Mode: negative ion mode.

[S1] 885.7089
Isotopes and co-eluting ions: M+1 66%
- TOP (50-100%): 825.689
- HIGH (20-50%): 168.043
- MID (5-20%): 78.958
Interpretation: [M+HCOO]- of SM 44:2;O2, C49H97N2O6P (rule-based lipid annotation). Sum composition; the individual chains are not resolved. It comes off at 13.9 min. CE 25.
Annotated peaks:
825.689 = C48H94N2O6P-
168.043 = C4H11NO4P-

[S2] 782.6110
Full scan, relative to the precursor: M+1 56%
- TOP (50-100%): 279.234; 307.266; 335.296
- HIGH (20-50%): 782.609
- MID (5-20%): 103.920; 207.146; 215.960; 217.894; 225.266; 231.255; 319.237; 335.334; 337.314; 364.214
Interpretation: C45H85NO7P-; most likely C45H86NO7P as [M-H]-. No structure assigned. Class: Glycerophospholipids. Estimated probability 0.94. It comes off at 14.0 min. CE 25.
Annotated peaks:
782.609 = precursor
335.296 = C22H39O2-
307.266 = C20H35O2-
279.234 = C18H31O2-

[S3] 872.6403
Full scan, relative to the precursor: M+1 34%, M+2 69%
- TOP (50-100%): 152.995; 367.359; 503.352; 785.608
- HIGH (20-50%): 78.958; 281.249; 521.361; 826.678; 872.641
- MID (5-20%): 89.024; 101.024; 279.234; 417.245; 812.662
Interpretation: [M-H]- of PS 18:1_24:0, C48H92NO10P (rule-based lipid annotation). Chain lengths come from the fragments; sn-positions and double-bond positions are open. It comes off at 13.9 min. CE 25.
Annotated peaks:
872.641 = precursor
785.608 = C45H86O8P-
503.352 = C27H52O6P-
417.245 = C28H33O3-
367.359 = C24H47O2-
281.249 = C18H33O2-
279.234 = C18H31O2-
152.995 = C3H6O5P-
101.024 = C4H5O3-
89.024 = C3H5O3-

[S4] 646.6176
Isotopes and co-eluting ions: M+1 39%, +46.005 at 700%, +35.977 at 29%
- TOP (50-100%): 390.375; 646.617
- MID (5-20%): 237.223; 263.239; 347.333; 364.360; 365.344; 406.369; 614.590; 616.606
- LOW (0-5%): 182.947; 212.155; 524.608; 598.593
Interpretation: The ion is C42H80NO3-. Estimated probability 1.00. It comes off at 13.9 min. CE 25.
Annotated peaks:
646.617 = precursor
616.606 = C41H78NO2-
614.590 = C41H76NO2-
406.369 = C26H48NO2-
390.375 = C26H48NO-
365.344 = C24H45O2-
364.360 = C24H46NO-
347.333 = C24H43O-
263.239 = C18H31O-
237.223 = C16H29O-

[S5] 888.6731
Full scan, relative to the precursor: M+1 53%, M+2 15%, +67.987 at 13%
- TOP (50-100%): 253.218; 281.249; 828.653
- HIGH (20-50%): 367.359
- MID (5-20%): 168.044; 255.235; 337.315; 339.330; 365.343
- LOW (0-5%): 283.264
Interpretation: Level 3: PC 40:1 | C48H94NO8P | [M+HCOO]-. It comes off at 14.0 min. CE 25.
Annotated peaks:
828.653 = C47H91NO8P-
367.359 = C24H47O2-
365.343 = C24H45O2-
281.249 = C18H33O2-
253.218 = C16H29O2-
168.044 = C4H11NO4P-

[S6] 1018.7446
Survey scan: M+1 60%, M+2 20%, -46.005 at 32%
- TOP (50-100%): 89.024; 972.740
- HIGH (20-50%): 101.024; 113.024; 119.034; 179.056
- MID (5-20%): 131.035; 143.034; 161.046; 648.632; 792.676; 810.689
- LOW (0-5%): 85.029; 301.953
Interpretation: The ion is C55H104NO15-. Class: Sphingolipids. Estimated probability 0.99. It comes off at 13.9 min. CE 25.
Annotated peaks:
972.740 = C54H102NO13-
792.676 = C48H90NO7-
648.632 = C42H82NO3-
179.056 = C6H11O6-
161.046 = C6H9O5-
131.035 = C5H7O4-
119.034 = C4H7O4-
113.024 = C5H5O3-

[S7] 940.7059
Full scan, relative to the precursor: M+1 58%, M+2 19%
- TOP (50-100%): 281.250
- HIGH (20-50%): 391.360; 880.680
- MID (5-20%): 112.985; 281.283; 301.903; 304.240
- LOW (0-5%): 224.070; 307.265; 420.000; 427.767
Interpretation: Head-group and chain ions give phosphatidylcholine: PC 18:1_26:2, C52H98NO8P, [M+HCOO]-. It comes off at 13.9 min. CE 25.
Annotated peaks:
880.680 = C51H95NO8P-
391.360 = C26H47O2-
307.265 = C20H35O2-
281.250 = C18H33O2-
224.070 = C7H15NO5P-

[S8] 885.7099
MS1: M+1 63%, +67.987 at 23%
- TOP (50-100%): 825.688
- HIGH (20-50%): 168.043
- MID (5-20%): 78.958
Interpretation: Lipid SM 44:2;O2 (C49H97N2O6P, [M+HCOO]-); chains and positions are not fixed. Estimated probability 1.00. It comes off at 14.0 min. CE 25.
Annotated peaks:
825.688 = C48H94N2O6P-
168.043 = C4H11NO4P-

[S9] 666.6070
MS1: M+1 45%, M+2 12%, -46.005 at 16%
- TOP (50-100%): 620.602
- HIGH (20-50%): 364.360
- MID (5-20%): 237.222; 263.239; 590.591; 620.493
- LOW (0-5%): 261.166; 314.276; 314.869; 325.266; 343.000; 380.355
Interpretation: The ion is C41H80NO5-. Class: Sphingolipids. Estimated probability 1.00. It comes off at 14.0 min. CE 25.
Annotated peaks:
620.602 = C40H78NO3-
590.591 = C39H76NO2-
380.355 = C24H46NO2-
364.360 = C24H46NO-
263.239 = C18H31O-
237.222 = C16H29O-

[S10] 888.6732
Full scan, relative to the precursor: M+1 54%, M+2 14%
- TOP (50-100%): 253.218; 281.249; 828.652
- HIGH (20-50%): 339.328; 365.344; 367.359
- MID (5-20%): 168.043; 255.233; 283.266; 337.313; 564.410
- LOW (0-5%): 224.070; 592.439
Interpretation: phosphatidylcholine; PC 40:1; C48H94NO8P; [M+HCOO]-. It comes off at 13.9 min. CE 25.
Annotated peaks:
828.652 = C47H91NO8P-
367.359 = C24H47O2-
365.344 = C24H45O2-
339.328 = C22H43O2-
283.266 = C18H35O2-
281.249 = C18H33O2-
255.233 = C16H31O2-
253.218 = C16H29O2-
168.043 = C4H11NO4P-

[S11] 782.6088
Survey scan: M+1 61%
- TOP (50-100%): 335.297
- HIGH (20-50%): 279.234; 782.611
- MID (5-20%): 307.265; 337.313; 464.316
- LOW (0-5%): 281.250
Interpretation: C45H85NO7P-; most likely C45H86NO7P as [M-H]-. No structure assigned. Estimated probability 0.98. It comes off at 13.9 min. CE 25.
Annotated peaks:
782.611 = precursor
464.316 = C23H47NO6P-
337.313 = C22H41O2-
335.297 = C22H39O2-
307.265 = C20H35O2-
279.234 = C18H31O2-

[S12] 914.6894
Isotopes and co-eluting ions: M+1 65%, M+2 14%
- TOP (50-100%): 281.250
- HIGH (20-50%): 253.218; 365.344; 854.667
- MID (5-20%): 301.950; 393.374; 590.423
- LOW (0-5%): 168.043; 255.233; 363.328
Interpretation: PC 18:1_24:1, C50H96NO8P, [M+HCOO]-; phosphatidylcholine by its class-specific fragments. It comes off at 13.9 min. CE 25.
Annotated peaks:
854.667 = C49H93NO8P-
393.374 = C26H49O2-
365.344 = C24H45O2-
363.328 = C24H43O2-
281.250 = C18H33O2-
253.218 = C16H29O2-

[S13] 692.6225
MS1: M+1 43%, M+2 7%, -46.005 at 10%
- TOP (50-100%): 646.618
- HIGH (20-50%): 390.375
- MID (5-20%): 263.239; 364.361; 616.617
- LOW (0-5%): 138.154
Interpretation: The ion is C43H82NO5-. Estimated probability 1.00. It comes off at 13.9 min. CE 25.
Annotated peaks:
646.618 = C42H80NO3-
390.375 = C26H48NO-
263.239 = C18H31O-

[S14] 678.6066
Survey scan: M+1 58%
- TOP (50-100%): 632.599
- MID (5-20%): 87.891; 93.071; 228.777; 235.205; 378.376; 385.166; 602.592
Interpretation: The ion is C42H80NO5-. Estimated probability 1.00. It comes off at 13.8 min. CE 25.
Annotated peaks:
632.599 = C41H78NO3-
378.376 = C25H48NO-
93.071 = C7H9-

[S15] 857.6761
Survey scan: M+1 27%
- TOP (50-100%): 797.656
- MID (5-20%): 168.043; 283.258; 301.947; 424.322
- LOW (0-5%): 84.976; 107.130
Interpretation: Level 3: SM 42:2;O2 | C47H93N2O6P | [M+HCOO]-. Sum composition; the individual chains are not resolved. It comes off at 13.8 min. CE 25.
Annotated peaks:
797.656 = C46H90N2O6P-
424.322 = C21H47NO5P-
168.043 = C4H11NO4P-

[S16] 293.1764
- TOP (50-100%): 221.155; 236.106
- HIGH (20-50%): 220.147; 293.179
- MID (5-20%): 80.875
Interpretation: C17H25O4-; most likely C17H26O4 as [M-H]-. No structure assigned. Estimated probability 0.99. It comes off at 13.9 min. CE 25.
Annotated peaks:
293.179 = precursor
236.106 = C13H16O4-•
221.155 = C14H21O2-
220.147 = C14H20O2-•
Structure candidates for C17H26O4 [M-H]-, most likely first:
18% CC(C)(C)C1=CC(O)(CCC(=O)O)C=C(C(C)(C)C)C1=O
4% CCOC(=O)C1=CC(O)(C(C)(C)C)C(=O)C(C(C)(C)C)=C1
4% (3,5-ditert-butyl-4-hydroxyphenyl) 3-hydroxypropanoate, CC(C)(C)c1cc(OC(=O)CCO)cc(C(C)(C)C)c1O
74% something else

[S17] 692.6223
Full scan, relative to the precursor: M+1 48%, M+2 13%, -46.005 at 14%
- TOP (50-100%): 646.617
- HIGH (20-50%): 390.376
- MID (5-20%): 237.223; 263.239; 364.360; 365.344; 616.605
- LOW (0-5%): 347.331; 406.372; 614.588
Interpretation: The ion is C43H82NO5-. Estimated probability 1.00. It comes off at 14.0 min. CE 25.
Annotated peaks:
646.617 = C42H80NO3-
616.605 = C41H78NO2-
390.376 = C26H48NO-
365.344 = C24H45O2-
364.360 = C24H46NO-
263.239 = C18H31O-
237.223 = C16H29O-

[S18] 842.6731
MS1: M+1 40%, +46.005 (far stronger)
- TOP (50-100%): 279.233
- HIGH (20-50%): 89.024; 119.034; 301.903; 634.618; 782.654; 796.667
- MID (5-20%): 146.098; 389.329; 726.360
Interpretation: The ion is C48H92NO10-. Estimated probability 0.92. It comes off at 13.8 min. CE 25.
Annotated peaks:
796.667 = C47H90NO8-
782.654 = C46H88NO8-
389.329 = C22H45O5-
279.233 = C18H31O2-
146.098 = C10H12N-

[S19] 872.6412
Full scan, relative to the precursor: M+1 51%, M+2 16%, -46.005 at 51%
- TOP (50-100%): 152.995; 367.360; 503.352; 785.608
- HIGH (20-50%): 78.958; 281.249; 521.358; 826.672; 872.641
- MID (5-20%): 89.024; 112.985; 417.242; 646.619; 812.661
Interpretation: Fragments are those of a phosphatidylserine. Mass fits PS 18:1_24:0, C48H92NO10P, as [M-H]-. It comes off at 14.0 min. CE 25.
Annotated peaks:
872.641 = precursor
785.608 = C45H86O8P-
503.352 = C27H52O6P-
417.242 = C21H38O6P-
367.360 = C24H47O2-
281.249 = C18H33O2-
152.995 = C3H6O5P-

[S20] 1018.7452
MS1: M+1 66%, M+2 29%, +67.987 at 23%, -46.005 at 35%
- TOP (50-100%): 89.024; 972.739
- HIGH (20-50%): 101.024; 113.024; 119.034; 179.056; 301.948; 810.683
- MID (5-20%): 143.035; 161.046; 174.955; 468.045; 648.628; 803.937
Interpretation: The ion is C55H104NO15-. Estimated probability 0.99. It comes off at 14.0 min. CE 25.
Annotated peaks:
972.739 = C54H102NO13-
810.683 = C48H92NO8-
179.056 = C6H11O6-
161.046 = C6H9O5-
143.035 = C6H7O4-
119.034 = C4H7O4-
101.024 = C4H5O3-

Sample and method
Species: Homo sapiens
Acquired on: ABI Sciex 6600 TripleTOF
Study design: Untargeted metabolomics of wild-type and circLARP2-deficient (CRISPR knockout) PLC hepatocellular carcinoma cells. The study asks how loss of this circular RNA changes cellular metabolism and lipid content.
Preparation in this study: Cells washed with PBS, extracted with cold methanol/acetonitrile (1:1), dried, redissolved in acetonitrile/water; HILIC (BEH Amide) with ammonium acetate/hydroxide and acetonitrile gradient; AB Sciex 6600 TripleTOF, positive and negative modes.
Material: Cultured cells
Strain: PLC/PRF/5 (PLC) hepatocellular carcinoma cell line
Genotype: wild type
Run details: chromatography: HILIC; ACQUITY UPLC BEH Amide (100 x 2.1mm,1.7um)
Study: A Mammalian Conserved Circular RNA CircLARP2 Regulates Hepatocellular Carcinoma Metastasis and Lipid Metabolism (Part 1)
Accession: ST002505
